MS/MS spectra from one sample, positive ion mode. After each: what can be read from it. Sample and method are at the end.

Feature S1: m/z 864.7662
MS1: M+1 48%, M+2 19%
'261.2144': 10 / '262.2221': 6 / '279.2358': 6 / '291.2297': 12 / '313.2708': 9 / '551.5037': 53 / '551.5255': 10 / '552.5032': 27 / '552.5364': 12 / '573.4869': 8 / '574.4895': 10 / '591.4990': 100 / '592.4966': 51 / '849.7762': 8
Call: Ion formula C53H102NO7+; adduct and structure open. Class: Glycerolipids. It comes off at 7.7 min. CE 20.
Fragment ions: m/z 291.2297 C19H31O2+ | m/z 551.5037 C35H67O4+ | m/z 552.5032 C34H66NO4+ | m/z 552.5364 C35H70NO3+ | m/z 591.4990 C37H67O5+ | m/z 592.4966 C36H66NO5+

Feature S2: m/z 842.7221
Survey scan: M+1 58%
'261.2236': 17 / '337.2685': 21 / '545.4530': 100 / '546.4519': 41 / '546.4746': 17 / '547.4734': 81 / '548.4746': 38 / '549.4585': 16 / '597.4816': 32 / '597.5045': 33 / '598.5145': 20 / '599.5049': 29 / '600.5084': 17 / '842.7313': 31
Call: Ion formula C53H96NO6+; adduct and structure open. It comes off at 7.8 min. CE 20.
Fragment ions: m/z 545.4530 C35H61O4+ | m/z 546.4519 C34H60NO4+ | m/z 546.4746 C31H64NO6+ | m/z 547.4734 C35H63O4+ | m/z 597.5045 C36H69O6+ | m/z 599.5049 C39H67O4+ | m/z 842.7313 C53H96NO6+ (precursor)

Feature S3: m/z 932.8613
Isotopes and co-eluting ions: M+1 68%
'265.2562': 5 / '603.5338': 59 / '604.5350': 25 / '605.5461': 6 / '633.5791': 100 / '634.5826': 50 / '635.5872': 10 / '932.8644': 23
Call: Ion formula C59H114NO6+; adduct and structure open. Class: Glycerolipids. It comes off at 10.2 min. CE 20.
Fragment ions: m/z 603.5338 C39H71O4+ | m/z 605.5461 C39H73O4+ | m/z 633.5791 C41H77O4+ | m/z 932.8644 C59H114NO6+ (precursor)

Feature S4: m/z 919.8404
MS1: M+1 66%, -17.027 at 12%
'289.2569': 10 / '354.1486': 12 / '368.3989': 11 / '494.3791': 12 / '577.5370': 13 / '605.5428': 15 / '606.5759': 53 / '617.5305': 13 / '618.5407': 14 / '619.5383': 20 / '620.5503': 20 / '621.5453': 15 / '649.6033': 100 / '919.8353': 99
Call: Ion formula C57H111N2O6+; adduct and structure open. Another ion of the same compound would help confirm this. It comes off at 9.7 min. CE 20.
Fragment ions: m/z 605.5428 C34H73N2O6+ | m/z 618.5407 C39H72NO4+ | m/z 619.5383 C38H71N2O4+ | m/z 621.5453 C39H73O5+ | m/z 919.8353 C57H111N2O6+ (precursor)

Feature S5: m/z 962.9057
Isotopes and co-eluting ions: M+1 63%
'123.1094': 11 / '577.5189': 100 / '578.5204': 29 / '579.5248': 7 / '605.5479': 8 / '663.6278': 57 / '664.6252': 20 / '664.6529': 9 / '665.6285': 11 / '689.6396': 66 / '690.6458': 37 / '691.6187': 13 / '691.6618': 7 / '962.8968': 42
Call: triacylglycerol; TG 58:1; C61H116O6; [M+NH4]+. It comes off at 11.2 min. CE 20.
Fragment ions: m/z 577.5189 C37H69O4+ | m/z 605.5479 C39H73O4+ | m/z 663.6278 C43H83O4+ | m/z 664.6252 C42H82NO4+ | m/z 689.6396 C45H85O4+ | m/z 691.6187 C44H83O5+ | m/z 691.6618 C45H87O4+

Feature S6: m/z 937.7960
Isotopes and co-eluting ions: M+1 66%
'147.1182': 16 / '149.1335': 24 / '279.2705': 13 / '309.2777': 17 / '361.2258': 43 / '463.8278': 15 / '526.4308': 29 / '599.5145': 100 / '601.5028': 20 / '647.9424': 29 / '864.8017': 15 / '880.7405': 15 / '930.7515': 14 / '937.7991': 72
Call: Ion formula C59H105N2O6+; adduct and structure open. Another ion of the same compound would help confirm this. It comes off at 8.3 min. CE 20.
Fragment ions: m/z 149.1335 C11H17+ | m/z 279.2705 C19H35O+ | m/z 309.2777 C20H37O2+ | m/z 361.2258 C24H29N2O+ | m/z 599.5145 C38H67N2O3+ | m/z 880.7405 C56H98NO6+ | m/z 937.7991 C59H105N2O6+ (precursor)

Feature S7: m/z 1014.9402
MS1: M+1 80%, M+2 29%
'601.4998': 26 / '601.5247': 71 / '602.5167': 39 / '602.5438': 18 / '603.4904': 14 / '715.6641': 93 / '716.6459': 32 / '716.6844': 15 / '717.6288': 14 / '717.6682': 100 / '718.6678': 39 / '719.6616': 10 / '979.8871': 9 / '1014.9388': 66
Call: Ion formula C65H124NO6+; adduct and structure open. Class: Glycerolipids. It comes off at 11.4 min. CE 20.
Fragment ions: m/z 602.5167 C38H68NO4+ | m/z 715.6641 C47H87O4+ | m/z 718.6678 C46H88NO4+ | m/z 1014.9388 C65H124NO6+ (precursor)

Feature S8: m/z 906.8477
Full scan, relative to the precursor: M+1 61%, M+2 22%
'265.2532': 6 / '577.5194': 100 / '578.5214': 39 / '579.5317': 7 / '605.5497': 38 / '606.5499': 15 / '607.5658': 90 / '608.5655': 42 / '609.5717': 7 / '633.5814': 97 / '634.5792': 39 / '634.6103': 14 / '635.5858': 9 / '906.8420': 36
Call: Ion formula C57H112NO6+; adduct and structure open. Class: Glycerolipids. It comes off at 10.1 min. CE 20.
Fragment ions: m/z 265.2532 C18H33O+ | m/z 577.5194 C37H69O4+ | m/z 579.5317 C37H71O4+ | m/z 605.5497 C39H73O4+ | m/z 606.5499 C38H72NO4+ | m/z 607.5658 C39H75O4+ | m/z 608.5655 C38H74NO4+ | m/z 633.5814 C41H77O4+ | m/z 634.5792 C40H76NO4+ | m/z 634.6103 C41H80NO3+ | m/z 906.8420 C57H112NO6+ (precursor)

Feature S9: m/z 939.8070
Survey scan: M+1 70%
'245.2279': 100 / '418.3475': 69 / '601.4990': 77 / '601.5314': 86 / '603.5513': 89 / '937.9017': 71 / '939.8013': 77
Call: Ion formula C59H107N2O6+; adduct and structure open. Another ion of the same compound would help confirm this. It comes off at 8.6 min. CE 20.
Fragment ions: m/z 245.2279 C18H29+ | m/z 418.3475 C30H44N+ | m/z 601.4990 C37H65N2O4+ | m/z 601.5314 C38H69N2O3+ | m/z 939.8013 C59H107N2O6+ (precursor)

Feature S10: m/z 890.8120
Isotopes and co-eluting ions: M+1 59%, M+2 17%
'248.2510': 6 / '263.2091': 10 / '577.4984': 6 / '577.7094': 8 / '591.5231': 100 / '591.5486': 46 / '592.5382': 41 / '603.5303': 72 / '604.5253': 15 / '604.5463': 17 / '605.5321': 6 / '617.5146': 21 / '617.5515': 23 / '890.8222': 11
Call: Ion formula C56H108NO6+; adduct and structure open. Class: Glycerolipids. It comes off at 9.4 min. CE 20.
Fragment ions: m/z 603.5303 C39H71O4+ | m/z 604.5253 C38H70NO4+ | m/z 604.5463 C35H74NO6+ | m/z 617.5515 C40H73O4+ | m/z 890.8222 C56H108NO6+ (precursor)

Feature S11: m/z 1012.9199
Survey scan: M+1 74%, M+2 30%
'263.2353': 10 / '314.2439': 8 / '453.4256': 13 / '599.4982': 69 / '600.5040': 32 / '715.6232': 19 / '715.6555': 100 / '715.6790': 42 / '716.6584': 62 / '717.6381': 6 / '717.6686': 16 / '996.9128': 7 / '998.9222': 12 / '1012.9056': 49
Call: Ion formula C65H122NO6+; adduct and structure open. Class: Glycerolipids. It comes off at 11.0 min. CE 20.
Fragment ions: m/z 263.2353 C18H31O+ | m/z 715.6232 C46H83O5+ | m/z 715.6555 C47H87O4+ | m/z 715.6790 C44H91O6+ | m/z 716.6584 C46H86NO4+ | m/z 717.6381 C46H85O5+

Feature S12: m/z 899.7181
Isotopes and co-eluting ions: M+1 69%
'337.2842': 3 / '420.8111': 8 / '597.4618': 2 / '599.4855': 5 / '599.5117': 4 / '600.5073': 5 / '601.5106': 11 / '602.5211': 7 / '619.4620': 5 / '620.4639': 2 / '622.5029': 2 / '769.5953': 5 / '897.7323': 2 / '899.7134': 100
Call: No annotation. It comes off at 7.9 min. CE 20.

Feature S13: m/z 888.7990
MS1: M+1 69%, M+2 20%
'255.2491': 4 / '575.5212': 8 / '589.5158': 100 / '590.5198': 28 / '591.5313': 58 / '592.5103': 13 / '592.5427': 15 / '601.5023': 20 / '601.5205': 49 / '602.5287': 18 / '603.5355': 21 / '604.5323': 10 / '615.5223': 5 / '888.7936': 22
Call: Ion formula C56H106NO6+; adduct and structure open. Class: Glycerolipids. It comes off at 9.1 min. CE 20.
Fragment ions: m/z 575.5212 C34H71O6+ | m/z 589.5158 C38H69O4+ | m/z 591.5313 C38H71O4+ | m/z 601.5205 C39H69O4+ | m/z 603.5355 C39H71O4+ | m/z 604.5323 C38H70NO4+ | m/z 888.7936 C56H106NO6+ (precursor)

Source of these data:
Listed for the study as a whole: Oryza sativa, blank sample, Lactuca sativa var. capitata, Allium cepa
Mass spectrometer: Waters Xevo G2 Q-Tof
This injection: organism: Oryza sativa; tissue: caryopsis; cultivar: Koshihikari
Dataset: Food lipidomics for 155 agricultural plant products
